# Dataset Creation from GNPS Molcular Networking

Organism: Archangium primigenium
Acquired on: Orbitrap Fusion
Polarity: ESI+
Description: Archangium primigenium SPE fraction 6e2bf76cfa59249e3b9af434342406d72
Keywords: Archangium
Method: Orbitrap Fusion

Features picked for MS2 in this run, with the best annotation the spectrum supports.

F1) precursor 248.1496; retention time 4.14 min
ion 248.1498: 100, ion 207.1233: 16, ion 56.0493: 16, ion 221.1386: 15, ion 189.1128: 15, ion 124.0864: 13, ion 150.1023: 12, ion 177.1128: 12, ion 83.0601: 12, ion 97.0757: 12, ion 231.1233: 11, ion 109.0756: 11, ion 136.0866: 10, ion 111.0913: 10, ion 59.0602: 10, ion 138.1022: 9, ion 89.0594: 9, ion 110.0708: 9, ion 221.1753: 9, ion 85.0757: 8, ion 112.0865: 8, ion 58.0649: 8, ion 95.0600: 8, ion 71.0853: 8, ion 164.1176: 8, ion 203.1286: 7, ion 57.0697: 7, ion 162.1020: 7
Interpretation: Best ion formula, uncertain: C12H18N5O+. Another ion of the same compound would help confirm this.
Peak assignments: m/z 248.1498 C12H18N5O+ precursor | m/z 231.1233 C12H15N4O+ loss of NH3 | m/z 207.1233 C10H15N4O+ loss of C2H3N | m/z 203.1286 C11H15N4+ loss of CH3NO | m/z 189.1128 C10H13N4+ loss of C2H5NO | m/z 164.1176 C9H14N3+ loss of C3H4N2O | m/z 162.1020 C9H12N3+ loss of C3H6N2O | m/z 150.1023 C8H12N3+ loss of C4H6N2O | m/z 138.1022 C7H12N3+ | m/z 136.0866 C7H10N3+ | m/z 124.0864 C6H10N3+ | m/z 112.0865 C5H10N3+ | m/z 111.0913 C6H11N2+ | m/z 110.0708 C5H8N3+ | m/z 109.0756 C6H9N2+ | m/z 97.0757 C5H9N2+ | m/z 95.0600 C5H7N2+ | m/z 85.0757 C4H9N2+ | m/z 83.0601 C4H7N2+ | m/z 71.0853 C5H11+ | m/z 59.0602 C2H7N2+ | m/z 58.0649 C3H8N+ | m/z 57.0697 C4H9+ | m/z 56.0493 C3H6N+

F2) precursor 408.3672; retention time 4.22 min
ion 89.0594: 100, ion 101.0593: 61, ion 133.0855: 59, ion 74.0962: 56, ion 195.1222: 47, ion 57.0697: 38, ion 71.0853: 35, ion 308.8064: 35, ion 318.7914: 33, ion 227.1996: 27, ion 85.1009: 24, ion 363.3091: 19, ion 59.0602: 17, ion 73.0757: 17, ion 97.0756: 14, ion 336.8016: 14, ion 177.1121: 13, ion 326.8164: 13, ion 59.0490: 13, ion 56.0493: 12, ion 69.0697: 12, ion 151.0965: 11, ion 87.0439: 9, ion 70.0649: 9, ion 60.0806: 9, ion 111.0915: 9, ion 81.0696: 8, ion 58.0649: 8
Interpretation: Composition C22H50NO5+; not identified further.
Peak assignments: m/z 363.3091 C20H43O5+ loss of C2H7N | m/z 195.1222 C8H19O5+ | m/z 151.0965 C6H15O4+ | m/z 101.0593 C5H9O2+ | m/z 87.0439 C4H7O2+ | m/z 85.1009 C6H13+ | m/z 81.0696 C6H9+ | m/z 71.0853 C5H11+ | m/z 69.0697 C5H9+ | m/z 59.0490 C3H7O+ | m/z 57.0697 C4H9+

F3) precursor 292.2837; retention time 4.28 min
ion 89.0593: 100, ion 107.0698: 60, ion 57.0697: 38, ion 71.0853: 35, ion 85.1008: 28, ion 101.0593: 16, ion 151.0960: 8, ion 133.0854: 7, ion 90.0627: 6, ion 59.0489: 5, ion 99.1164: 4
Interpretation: Ion C16H38NO3+, likely [M+NH4]+ of C16H34O3; structure open.
Ranked candidates for C16H34O3 [M+NH4]+: 2-(2-dodecoxyethoxy)ethanol, CCCCCCCCCCCCOCCOCCO 0.10 | something else 0.90
Peak assignments: m/z 107.0698 C4H11O3+ | m/z 101.0593 C5H9O2+ | m/z 85.1008 C6H13+ | m/z 71.0853 C5H11+ | m/z 59.0489 C3H7O+ | m/z 57.0697 C4H9+

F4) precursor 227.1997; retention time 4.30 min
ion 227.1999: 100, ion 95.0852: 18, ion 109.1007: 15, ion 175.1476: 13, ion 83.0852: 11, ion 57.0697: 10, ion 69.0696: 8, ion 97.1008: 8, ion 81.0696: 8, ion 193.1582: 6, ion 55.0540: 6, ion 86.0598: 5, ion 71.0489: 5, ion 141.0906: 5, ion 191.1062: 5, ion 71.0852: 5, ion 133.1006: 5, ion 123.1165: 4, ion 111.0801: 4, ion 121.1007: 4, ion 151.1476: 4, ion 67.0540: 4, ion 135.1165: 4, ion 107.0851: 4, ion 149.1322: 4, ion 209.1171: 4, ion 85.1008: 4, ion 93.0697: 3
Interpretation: Composition C14H27O2+; not identified further. May be an in-source fragment.
Peak assignments: m/z 227.1999 C14H27O2+ precursor | m/z 193.1582 C13H21O+ loss of CH6O | m/z 175.1476 C13H19+ loss of CH8O2 | m/z 151.1476 C11H19+ loss of C3H8O2 | m/z 149.1322 C11H17+ loss of C3H10O2 | m/z 141.0906 C8H13O2+ loss of C6H14 | m/z 123.1165 C9H15+ | m/z 121.1007 C9H13+ | m/z 111.0801 C7H11O+ | m/z 109.1007 C8H13+ | m/z 107.0851 C8H11+ | m/z 97.1008 C7H13+ | m/z 95.0852 C7H11+ | m/z 93.0697 C7H9+ | m/z 85.1008 C6H13+ | m/z 83.0852 C6H11+ | m/z 81.0696 C6H9+ | m/z 71.0852 C5H11+ | m/z 71.0489 C4H7O+ | m/z 69.0696 C5H9+ | m/z 67.0540 C5H7+ | m/z 57.0697 C4H9+ | m/z 55.0540 C4H7+

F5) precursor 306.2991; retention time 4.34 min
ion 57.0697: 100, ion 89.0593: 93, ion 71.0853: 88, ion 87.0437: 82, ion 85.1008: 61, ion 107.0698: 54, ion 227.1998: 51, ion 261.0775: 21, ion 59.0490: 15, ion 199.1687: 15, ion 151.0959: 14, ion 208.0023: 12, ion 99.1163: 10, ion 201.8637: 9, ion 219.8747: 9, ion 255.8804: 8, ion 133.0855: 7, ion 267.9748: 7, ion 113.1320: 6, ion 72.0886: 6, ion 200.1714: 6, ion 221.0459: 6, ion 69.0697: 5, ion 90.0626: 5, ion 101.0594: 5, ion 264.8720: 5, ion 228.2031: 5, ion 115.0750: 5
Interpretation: Ion C17H40NO3+, likely [M+NH4]+ of C17H36O3; structure open.
Peak assignments: m/z 115.0750 C6H11O2+ | m/z 113.1320 C8H17+ | m/z 107.0698 C4H11O3+ | m/z 101.0594 C5H9O2+ | m/z 99.1163 C7H15+ | m/z 87.0437 C4H7O2+ | m/z 85.1008 C6H13+ | m/z 71.0853 C5H11+ | m/z 69.0697 C5H9+ | m/z 59.0490 C3H7O+ | m/z 57.0697 C4H9+

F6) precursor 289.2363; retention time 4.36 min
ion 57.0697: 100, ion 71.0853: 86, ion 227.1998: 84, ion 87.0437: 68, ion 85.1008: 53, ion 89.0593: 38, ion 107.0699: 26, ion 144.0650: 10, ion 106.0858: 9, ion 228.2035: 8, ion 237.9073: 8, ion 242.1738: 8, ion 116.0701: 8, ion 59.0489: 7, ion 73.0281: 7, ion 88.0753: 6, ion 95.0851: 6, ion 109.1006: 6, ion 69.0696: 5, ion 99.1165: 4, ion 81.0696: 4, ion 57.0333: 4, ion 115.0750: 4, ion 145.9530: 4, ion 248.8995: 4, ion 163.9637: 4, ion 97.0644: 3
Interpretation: Ion C16H33O4+, likely [M+H]+ of C16H32O4; structure open.
Peak assignments: m/z 227.1998 C14H27O2+ loss of C2H6O2 | m/z 109.1006 C8H13+ | m/z 107.0699 C4H11O3+ | m/z 99.1165 C7H15+ | m/z 95.0851 C7H11+ | m/z 87.0437 C4H7O2+ | m/z 85.1008 C6H13+ | m/z 73.0281 C3H5O2+ | m/z 71.0853 C5H11+ | m/z 69.0696 C5H9+ | m/z 59.0489 C3H7O+ | m/z 57.0697 C4H9+

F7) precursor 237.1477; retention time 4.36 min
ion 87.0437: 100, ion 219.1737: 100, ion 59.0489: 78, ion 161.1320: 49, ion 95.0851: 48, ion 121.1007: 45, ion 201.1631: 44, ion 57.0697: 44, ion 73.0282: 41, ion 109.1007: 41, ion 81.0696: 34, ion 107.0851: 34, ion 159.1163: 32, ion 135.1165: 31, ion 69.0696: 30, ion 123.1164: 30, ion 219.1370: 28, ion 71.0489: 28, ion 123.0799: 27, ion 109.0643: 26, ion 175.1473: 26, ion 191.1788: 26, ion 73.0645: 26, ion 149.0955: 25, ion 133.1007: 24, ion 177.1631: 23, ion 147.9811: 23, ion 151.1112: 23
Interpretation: Ion C14H21O3+, likely [M+H]+ of C14H20O3; structure open.
Peak assignments: m/z 219.1370 C14H19O2+ loss of H2O | m/z 175.1473 C13H19+ loss of CH2O3 | m/z 161.1320 C12H17+ loss of C2H4O3 | m/z 159.1163 C12H15+ loss of C2H6O3 | m/z 151.1112 C10H15O+ loss of C4H6O2 | m/z 149.0955 C10H13O+ loss of C4H8O2 | m/z 135.1165 C10H15+ | m/z 133.1007 C10H13+ | m/z 123.1164 C9H15+ | m/z 123.0799 C8H11O+ | m/z 121.1007 C9H13+ | m/z 109.1007 C8H13+ | m/z 109.0643 C7H9O+ | m/z 107.0851 C8H11+ | m/z 95.0851 C7H11+ | m/z 87.0437 C4H7O2+ | m/z 81.0696 C6H9+ | m/z 73.0645 C4H9O+ | m/z 73.0282 C3H5O2+ | m/z 71.0489 C4H7O+ | m/z 69.0696 C5H9+ | m/z 59.0489 C3H7O+ | m/z 57.0697 C4H9+

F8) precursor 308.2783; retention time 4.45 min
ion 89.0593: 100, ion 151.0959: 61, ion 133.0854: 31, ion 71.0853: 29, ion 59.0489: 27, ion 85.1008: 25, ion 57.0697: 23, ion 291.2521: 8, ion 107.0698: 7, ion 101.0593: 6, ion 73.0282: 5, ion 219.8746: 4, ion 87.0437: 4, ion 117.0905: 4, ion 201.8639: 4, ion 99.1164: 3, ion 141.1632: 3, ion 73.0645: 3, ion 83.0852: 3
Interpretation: Ion C16H38NO4+, likely [M+NH4]+ of C16H34O4; structure open.
Ranked candidates for C16H34O4 [M+NH4]+: 2-[2-(2-decoxyethoxy)ethoxy]ethanol, CCCCCCCCCCOCCOCCOCCO 0.49 | 2-[2-[2-(8-methylnonoxy)ethoxy]ethoxy]ethanol, CC(C)CCCCCCCOCCOCCOCCO 0.14 | 2-[2-[2-(3-methylnonoxy)ethoxy]ethoxy]ethanol, CCCCCCC(C)CCOCCOCCOCCO 0.06 | 2-[2-[2-(7-methylnonoxy)ethoxy]ethoxy]ethanol, CCC(C)CCCCCCOCCOCCOCCO 0.04 | something else 0.27
Peak assignments: m/z 291.2521 C16H35O4+ loss of NH3 | m/z 151.0959 C6H15O4+ | m/z 107.0698 C4H11O3+ | m/z 101.0593 C5H9O2+ | m/z 87.0437 C4H7O2+ | m/z 85.1008 C6H13+ | m/z 73.0282 C3H5O2+ | m/z 71.0853 C5H11+ | m/z 59.0489 C3H7O+ | m/z 57.0697 C4H9+

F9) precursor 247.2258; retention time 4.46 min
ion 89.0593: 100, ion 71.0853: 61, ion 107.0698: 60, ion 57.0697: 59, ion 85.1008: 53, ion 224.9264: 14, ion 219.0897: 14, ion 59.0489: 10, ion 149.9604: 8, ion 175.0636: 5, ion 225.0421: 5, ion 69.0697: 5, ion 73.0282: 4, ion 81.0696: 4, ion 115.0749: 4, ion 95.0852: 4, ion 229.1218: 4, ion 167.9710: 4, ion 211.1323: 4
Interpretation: Ion C14H31O3+, likely [M+H]+ of C14H30O3; structure open.
Ranked candidates for C14H30O3 [M+H]+: 2-(2-decoxyethoxy)ethanol, CCCCCCCCCCOCCOCCO 0.13 | something else 0.87
Peak assignments: m/z 107.0698 C4H11O3+ | m/z 85.1008 C6H13+ | m/z 73.0282 C3H5O2+ | m/z 71.0853 C5H11+ | m/z 69.0697 C5H9+ | m/z 59.0489 C3H7O+ | m/z 57.0697 C4H9+

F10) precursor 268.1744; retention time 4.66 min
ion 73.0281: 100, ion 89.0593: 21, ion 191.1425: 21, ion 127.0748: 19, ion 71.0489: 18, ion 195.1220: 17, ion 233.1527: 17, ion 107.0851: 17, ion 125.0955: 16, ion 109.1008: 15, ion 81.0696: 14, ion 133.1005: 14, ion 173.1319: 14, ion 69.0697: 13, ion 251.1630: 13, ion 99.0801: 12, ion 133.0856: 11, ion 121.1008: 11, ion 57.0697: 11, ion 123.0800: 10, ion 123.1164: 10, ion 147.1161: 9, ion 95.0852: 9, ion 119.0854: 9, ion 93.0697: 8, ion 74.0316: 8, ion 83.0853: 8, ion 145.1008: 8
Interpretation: Ion C11H26NO6+, likely [M+NH4]+ of C11H22O6; structure open.
Peak assignments: m/z 195.1220 C8H19O5+ loss of C3H7NO | m/z 133.1005 C10H13+ | m/z 133.0856 C6H13O3+ | m/z 127.0748 C7H11O2+ | m/z 125.0955 C8H13O+ | m/z 123.1164 C9H15+ | m/z 123.0800 C8H11O+ | m/z 121.1008 C9H13+ | m/z 119.0854 C9H11+ | m/z 109.1008 C8H13+ | m/z 107.0851 C8H11+ | m/z 99.0801 C6H11O+ | m/z 95.0852 C7H11+ | m/z 93.0697 C7H9+ | m/z 89.0593 C4H9O2+ | m/z 83.0853 C6H11+ | m/z 81.0696 C6H9+ | m/z 73.0281 C3H5O2+ | m/z 71.0489 C4H7O+ | m/z 69.0697 C5H9+ | m/z 57.0697 C4H9+

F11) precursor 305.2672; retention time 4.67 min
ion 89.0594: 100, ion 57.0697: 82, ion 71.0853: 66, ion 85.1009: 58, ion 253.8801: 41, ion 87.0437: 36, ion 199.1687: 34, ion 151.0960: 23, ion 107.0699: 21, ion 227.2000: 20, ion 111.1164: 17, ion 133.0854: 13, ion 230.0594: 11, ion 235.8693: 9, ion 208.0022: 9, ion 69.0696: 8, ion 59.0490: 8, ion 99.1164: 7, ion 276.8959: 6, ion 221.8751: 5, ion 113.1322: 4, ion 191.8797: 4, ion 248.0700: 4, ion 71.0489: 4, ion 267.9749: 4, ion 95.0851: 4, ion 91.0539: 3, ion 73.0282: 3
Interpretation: Ion C17H37O4+, likely [M+H]+ of C17H36O4; structure open.
Ranked candidates for C17H36O4 [M+H]+: 2-[2-(2-undecoxyethoxy)ethoxy]ethanol, CCCCCCCCCCCOCCOCCOCCO 0.16 | something else 0.84
Peak assignments: m/z 227.2000 C14H27O2+ loss of C3H10O2 | m/z 151.0960 C6H15O4+ | m/z 113.1322 C8H17+ | m/z 111.1164 C8H15+ | m/z 107.0699 C4H11O3+ | m/z 99.1164 C7H15+ | m/z 87.0437 C4H7O2+ | m/z 85.1009 C6H13+ | m/z 71.0853 C5H11+ | m/z 69.0696 C5H9+ | m/z 59.0490 C3H7O+ | m/z 57.0697 C4H9+

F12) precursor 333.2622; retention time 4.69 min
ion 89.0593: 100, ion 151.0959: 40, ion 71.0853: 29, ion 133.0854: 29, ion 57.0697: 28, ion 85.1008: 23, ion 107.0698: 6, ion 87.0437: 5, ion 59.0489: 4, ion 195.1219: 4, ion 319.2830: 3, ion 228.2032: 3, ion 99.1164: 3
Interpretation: Composition C18H37O5+; not identified further.
Ranked candidates: 2-[2-[2-[2-[(E)-dec-1-enoxy]ethoxy]ethoxy]ethoxy]ethanol, CCCCCCCCC=COCCOCCOCCOCCO as [M+H]+ 0.17 | 3,6,9,12,15-Pentaoxatricosan-1-ol, CCCCCCCCOCCOCCOCCOCCOCCO as [M+H-H2O]+ 0.13 | something else 0.70
Peak assignments: m/z 151.0959 C6H15O4+ | m/z 107.0698 C4H11O3+ | m/z 87.0437 C4H7O2+ | m/z 85.1008 C6H13+ | m/z 71.0853 C5H11+ | m/z 59.0489 C3H7O+ | m/z 57.0697 C4H9+

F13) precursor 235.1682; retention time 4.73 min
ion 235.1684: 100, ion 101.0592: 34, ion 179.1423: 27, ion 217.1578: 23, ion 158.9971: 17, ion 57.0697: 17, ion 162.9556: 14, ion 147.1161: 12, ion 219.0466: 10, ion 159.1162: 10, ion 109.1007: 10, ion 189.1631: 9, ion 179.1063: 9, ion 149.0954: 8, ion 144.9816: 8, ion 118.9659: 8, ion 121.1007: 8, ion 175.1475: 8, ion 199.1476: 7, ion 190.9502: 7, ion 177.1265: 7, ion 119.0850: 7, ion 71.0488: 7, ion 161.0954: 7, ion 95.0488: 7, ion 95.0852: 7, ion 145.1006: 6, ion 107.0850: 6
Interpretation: Composition C15H23O2+; not identified further.
Peak assignments: m/z 235.1684 C15H23O2+ precursor | m/z 217.1578 C15H21O+ loss of H2O | m/z 199.1476 C15H19+ loss of 2 H2O | m/z 189.1631 C14H21+ loss of CH2O2 | m/z 179.1423 C12H19O+ loss of C3H4O | m/z 179.1063 C11H15O2+ loss of C4H8 | m/z 177.1265 C12H17O+ loss of C3H6O | m/z 175.1475 C13H19+ loss of C2H4O2 | m/z 161.0954 C11H13O+ loss of C4H10O | m/z 159.1162 C12H15+ loss of C3H8O2 | m/z 149.0954 C10H13O+ loss of C5H10O | m/z 147.1161 C11H15+ loss of C4H8O2 | m/z 145.1006 C11H13+ loss of C4H10O2 | m/z 121.1007 C9H13+ | m/z 119.0850 C9H11+ | m/z 109.1007 C8H13+ | m/z 107.0850 C8H11+ | m/z 101.0592 C5H9O2+ | m/z 95.0852 C7H11+ | m/z 95.0488 C6H7O+ | m/z 71.0488 C4H7O+ | m/z 57.0697 C4H9+

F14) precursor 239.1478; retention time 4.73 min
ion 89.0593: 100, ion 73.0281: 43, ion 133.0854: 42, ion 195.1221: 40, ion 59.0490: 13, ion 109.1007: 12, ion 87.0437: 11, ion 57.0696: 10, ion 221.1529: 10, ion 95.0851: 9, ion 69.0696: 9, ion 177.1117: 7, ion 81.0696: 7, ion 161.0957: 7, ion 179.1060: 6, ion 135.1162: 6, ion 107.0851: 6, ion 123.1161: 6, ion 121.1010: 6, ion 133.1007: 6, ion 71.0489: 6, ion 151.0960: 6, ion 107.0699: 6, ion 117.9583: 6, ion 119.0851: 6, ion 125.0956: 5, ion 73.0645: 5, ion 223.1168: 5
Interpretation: Composition C10H23O6+; not identified further. May be an in-source fragment.
Peak assignments: m/z 223.1168 C9H19O6+ loss of CH4 | m/z 195.1221 C8H19O5+ loss of C2H4O | m/z 177.1117 C8H17O4+ loss of C2H6O2 | m/z 151.0960 C6H15O4+ loss of C4H8O2 | m/z 133.0854 C6H13O3+ | m/z 125.0956 C8H13O+ | m/z 123.1161 C9H15+ | m/z 121.1010 C9H13+ | m/z 119.0851 C9H11+ | m/z 109.1007 C8H13+ | m/z 107.0851 C8H11+ | m/z 107.0699 C4H11O3+ | m/z 95.0851 C7H11+ | m/z 89.0593 C4H9O2+ | m/z 87.0437 C4H7O2+ | m/z 81.0696 C6H9+ | m/z 73.0645 C4H9O+ | m/z 73.0281 C3H5O2+ | m/z 71.0489 C4H7O+ | m/z 69.0696 C5H9+ | m/z 59.0490 C3H7O+ | m/z 57.0696 C4H9+

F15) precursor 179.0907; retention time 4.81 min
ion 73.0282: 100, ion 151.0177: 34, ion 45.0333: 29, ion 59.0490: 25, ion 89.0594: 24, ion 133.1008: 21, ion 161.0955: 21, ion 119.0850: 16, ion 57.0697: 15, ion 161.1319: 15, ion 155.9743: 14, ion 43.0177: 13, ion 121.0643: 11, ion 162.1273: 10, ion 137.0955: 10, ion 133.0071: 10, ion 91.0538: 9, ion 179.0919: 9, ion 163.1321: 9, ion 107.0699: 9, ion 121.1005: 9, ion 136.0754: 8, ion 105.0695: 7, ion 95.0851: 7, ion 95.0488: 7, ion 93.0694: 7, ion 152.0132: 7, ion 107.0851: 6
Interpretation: Ion C7H15O5+, likely [M+H]+ of C7H14O5; structure open.
Peak assignments: m/z 179.0919 C7H15O5+ precursor | m/z 107.0699 C4H11O3+ loss of C3H4O2 | m/z 95.0488 C6H7O+ loss of CH8O4 | m/z 89.0594 C4H9O2+ loss of C3H6O3 | m/z 73.0282 C3H5O2+ | m/z 59.0490 C3H7O+ | m/z 57.0697 C4H9+ | m/z 45.0333 C2H5O+ | m/z 43.0177 C2H3O+

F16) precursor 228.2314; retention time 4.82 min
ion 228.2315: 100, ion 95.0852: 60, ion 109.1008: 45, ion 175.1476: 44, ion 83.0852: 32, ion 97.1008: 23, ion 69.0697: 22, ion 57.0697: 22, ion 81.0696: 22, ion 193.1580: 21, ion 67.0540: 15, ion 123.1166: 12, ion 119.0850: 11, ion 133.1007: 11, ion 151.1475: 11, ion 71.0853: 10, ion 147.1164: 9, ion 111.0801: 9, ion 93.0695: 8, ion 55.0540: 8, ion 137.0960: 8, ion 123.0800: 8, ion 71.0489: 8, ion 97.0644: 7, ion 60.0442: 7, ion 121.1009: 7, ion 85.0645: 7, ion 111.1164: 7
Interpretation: Ion C14H30NO+, likely [M+H]+ of C14H29NO; structure open.
Ranked candidates for C14H29NO [M+H]+: 2-aminotetradec-3-en-1-ol, CCCCCCCCCCC=CC(N)CO 0.14 | something else 0.86
Peak assignments: m/z 228.2315 C14H30NO+ precursor | m/z 151.1475 C11H19+ loss of C3H11NO | m/z 123.1166 C9H15+ | m/z 121.1009 C9H13+ | m/z 111.1164 C8H15+ | m/z 111.0801 C7H11O+ | m/z 109.1008 C8H13+ | m/z 97.1008 C7H13+ | m/z 97.0644 C6H9O+ | m/z 95.0852 C7H11+ | m/z 93.0695 C7H9+ | m/z 85.0645 C5H9O+ | m/z 83.0852 C6H11+ | m/z 81.0696 C6H9+ | m/z 71.0853 C5H11+ | m/z 71.0489 C4H7O+ | m/z 69.0697 C5H9+ | m/z 67.0540 C5H7+ | m/z 60.0442 C2H6NO+ | m/z 57.0697 C4H9+ | m/z 55.0540 C4H7+

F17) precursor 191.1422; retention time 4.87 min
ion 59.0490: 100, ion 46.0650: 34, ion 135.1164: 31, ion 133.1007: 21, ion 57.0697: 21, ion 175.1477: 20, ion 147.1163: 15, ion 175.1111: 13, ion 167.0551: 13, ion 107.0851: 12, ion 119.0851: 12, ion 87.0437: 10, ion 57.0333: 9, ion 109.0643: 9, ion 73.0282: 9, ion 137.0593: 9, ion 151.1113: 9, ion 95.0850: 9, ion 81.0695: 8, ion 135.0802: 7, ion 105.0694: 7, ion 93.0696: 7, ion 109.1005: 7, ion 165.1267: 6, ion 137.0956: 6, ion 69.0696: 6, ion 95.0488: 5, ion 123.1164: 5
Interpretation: Composition C13H19O+; not identified further.
Peak assignments: m/z 175.1111 C12H15O+ loss of CH4 | m/z 165.1267 C11H17O+ loss of C2H2 | m/z 151.1113 C10H15O+ loss of C3H4 | m/z 147.1163 C11H15+ loss of C2H4O | m/z 137.0956 C9H13O+ loss of C4H6 | m/z 135.1164 C10H15+ loss of C3H4O | m/z 135.0802 C9H11O+ loss of C4H8 | m/z 133.1007 C10H13+ loss of C3H6O | m/z 123.1164 C9H15+ loss of C4H4O | m/z 119.0851 C9H11+ loss of C4H8O | m/z 109.1005 C8H13+ loss of C5H6O | m/z 109.0643 C7H9O+ loss of C6H10 | m/z 107.0851 C8H11+ loss of C5H8O | m/z 105.0694 C8H9+ loss of C5H10O | m/z 95.0850 C7H11+ loss of C6H8O | m/z 95.0488 C6H7O+ loss of C7H12 | m/z 93.0696 C7H9+ loss of C6H10O | m/z 81.0695 C6H9+ | m/z 69.0696 C5H9+ | m/z 59.0490 C3H7O+ | m/z 57.0697 C4H9+ | m/z 57.0333 C3H5O+

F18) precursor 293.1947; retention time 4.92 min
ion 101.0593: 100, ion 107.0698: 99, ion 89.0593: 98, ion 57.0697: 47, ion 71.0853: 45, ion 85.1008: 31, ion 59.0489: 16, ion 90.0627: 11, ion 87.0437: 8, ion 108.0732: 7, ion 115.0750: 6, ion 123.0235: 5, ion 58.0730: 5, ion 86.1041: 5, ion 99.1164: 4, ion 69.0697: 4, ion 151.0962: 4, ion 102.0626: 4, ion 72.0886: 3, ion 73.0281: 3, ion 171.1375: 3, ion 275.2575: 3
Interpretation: Ion C14H29O6+, likely [M+H]+ of C14H28O6; structure open.
Peak assignments: m/z 115.0750 C6H11O2+ | m/z 107.0698 C4H11O3+ | m/z 101.0593 C5H9O2+ | m/z 89.0593 C4H9O2+ | m/z 87.0437 C4H7O2+ | m/z 85.1008 C6H13+ | m/z 71.0853 C5H11+ | m/z 59.0489 C3H7O+ | m/z 57.0697 C4H9+

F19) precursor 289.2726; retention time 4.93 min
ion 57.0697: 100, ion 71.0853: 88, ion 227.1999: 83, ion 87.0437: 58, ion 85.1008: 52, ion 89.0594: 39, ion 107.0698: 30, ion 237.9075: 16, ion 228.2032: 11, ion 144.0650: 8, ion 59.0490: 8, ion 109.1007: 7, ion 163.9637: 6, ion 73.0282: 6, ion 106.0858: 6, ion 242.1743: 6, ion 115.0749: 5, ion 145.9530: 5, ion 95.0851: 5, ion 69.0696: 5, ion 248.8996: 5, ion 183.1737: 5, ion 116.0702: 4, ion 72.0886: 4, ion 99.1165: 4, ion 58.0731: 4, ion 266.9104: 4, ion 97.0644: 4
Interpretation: Ion C17H37O3+, likely [M+H]+ of C17H36O3; structure open.
Peak assignments: m/z 227.1999 C14H27O2+ loss of C3H10O | m/z 115.0749 C6H11O2+ | m/z 109.1007 C8H13+ | m/z 107.0698 C4H11O3+ | m/z 95.0851 C7H11+ | m/z 87.0437 C4H7O2+ | m/z 85.1008 C6H13+ | m/z 73.0282 C3H5O2+ | m/z 71.0853 C5H11+ | m/z 69.0696 C5H9+ | m/z 59.0490 C3H7O+ | m/z 57.0697 C4H9+

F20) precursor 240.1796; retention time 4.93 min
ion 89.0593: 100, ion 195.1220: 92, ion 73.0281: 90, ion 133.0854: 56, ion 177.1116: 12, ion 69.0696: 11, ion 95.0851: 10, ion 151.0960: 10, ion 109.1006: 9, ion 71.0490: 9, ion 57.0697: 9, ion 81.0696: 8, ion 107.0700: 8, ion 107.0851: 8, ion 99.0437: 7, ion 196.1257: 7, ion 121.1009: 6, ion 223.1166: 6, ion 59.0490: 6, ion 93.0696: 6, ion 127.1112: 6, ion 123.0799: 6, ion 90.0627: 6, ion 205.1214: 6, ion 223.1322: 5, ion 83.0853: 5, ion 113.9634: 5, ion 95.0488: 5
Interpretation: Ion C10H26NO5+, likely [M+NH4]+ of C10H22O5; structure open.
Peak assignments: m/z 195.1220 C8H19O5+ loss of C2H7N | m/z 177.1116 C8H17O4+ loss of C2H9NO | m/z 151.0960 C6H15O4+ loss of C4H11NO | m/z 127.1112 C8H15O+ | m/z 123.0799 C8H11O+ | m/z 121.1009 C9H13+ | m/z 109.1006 C8H13+ | m/z 107.0851 C8H11+ | m/z 107.0700 C4H11O3+ | m/z 99.0437 C5H7O2+ | m/z 95.0851 C7H11+ | m/z 95.0488 C6H7O+ | m/z 93.0696 C7H9+ | m/z 89.0593 C4H9O2+ | m/z 83.0853 C6H11+ | m/z 81.0696 C6H9+ | m/z 73.0281 C3H5O2+ | m/z 71.0490 C4H7O+ | m/z 69.0696 C5H9+ | m/z 59.0490 C3H7O+ | m/z 57.0697 C4H9+

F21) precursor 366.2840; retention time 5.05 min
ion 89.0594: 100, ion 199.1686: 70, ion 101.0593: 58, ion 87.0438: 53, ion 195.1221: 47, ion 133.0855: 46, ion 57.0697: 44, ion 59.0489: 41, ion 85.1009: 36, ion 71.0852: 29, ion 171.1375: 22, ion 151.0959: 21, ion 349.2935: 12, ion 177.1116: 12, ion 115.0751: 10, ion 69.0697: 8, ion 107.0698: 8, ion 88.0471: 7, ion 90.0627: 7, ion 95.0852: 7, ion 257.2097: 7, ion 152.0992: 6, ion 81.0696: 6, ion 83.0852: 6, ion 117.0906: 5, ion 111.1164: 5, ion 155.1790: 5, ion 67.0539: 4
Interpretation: Ion C18H40NO6+, likely [M+NH4]+ of C18H36O6; structure open.
Peak assignments: m/z 257.2097 C15H29O3+ | m/z 199.1686 C12H23O2+ | m/z 195.1221 C8H19O5+ | m/z 177.1116 C8H17O4+ | m/z 171.1375 C10H19O2+ | m/z 155.1790 C11H23+ | m/z 151.0959 C6H15O4+ | m/z 133.0855 C6H13O3+ | m/z 117.0906 C6H13O2+ | m/z 115.0751 C6H11O2+ | m/z 111.1164 C8H15+ | m/z 107.0698 C4H11O3+ | m/z 101.0593 C5H9O2+ | m/z 95.0852 C7H11+ | m/z 89.0594 C4H9O2+ | m/z 87.0438 C4H7O2+ | m/z 85.1009 C6H13+ | m/z 83.0852 C6H11+ | m/z 81.0696 C6H9+ | m/z 71.0852 C5H11+ | m/z 69.0697 C5H9+ | m/z 67.0539 C5H7+ | m/z 59.0489 C3H7O+ | m/z 57.0697 C4H9+

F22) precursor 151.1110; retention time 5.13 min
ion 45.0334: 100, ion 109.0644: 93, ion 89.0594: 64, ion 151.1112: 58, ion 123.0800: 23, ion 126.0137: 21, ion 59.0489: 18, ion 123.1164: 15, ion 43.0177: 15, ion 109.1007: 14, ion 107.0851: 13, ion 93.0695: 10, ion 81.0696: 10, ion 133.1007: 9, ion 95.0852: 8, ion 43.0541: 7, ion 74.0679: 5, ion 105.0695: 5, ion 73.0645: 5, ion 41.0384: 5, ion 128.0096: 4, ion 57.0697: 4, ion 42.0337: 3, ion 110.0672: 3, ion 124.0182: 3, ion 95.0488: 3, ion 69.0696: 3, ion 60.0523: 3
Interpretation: Composition C10H15O+; not identified further.
Peak assignments: m/z 151.1112 C10H15O+ precursor | m/z 133.1007 C10H13+ loss of H2O | m/z 123.1164 C9H15+ loss of CO | m/z 123.0800 C8H11O+ loss of C2H4 | m/z 109.1007 C8H13+ loss of C2H2O | m/z 109.0644 C7H9O+ loss of C3H6 | m/z 107.0851 C8H11+ loss of C2H4O | m/z 105.0695 C8H9+ loss of C2H6O | m/z 95.0852 C7H11+ loss of C3H4O | m/z 93.0695 C7H9+ loss of C3H6O | m/z 81.0696 C6H9+ loss of C4H6O | m/z 73.0645 C4H9O+ loss of C6H6 | m/z 59.0489 C3H7O+ loss of C7H8 | m/z 57.0697 C4H9+ loss of C6H6O | m/z 45.0334 C2H5O+ | m/z 43.0541 C3H7+ | m/z 43.0177 C2H3O+ | m/z 41.0384 C3H5+
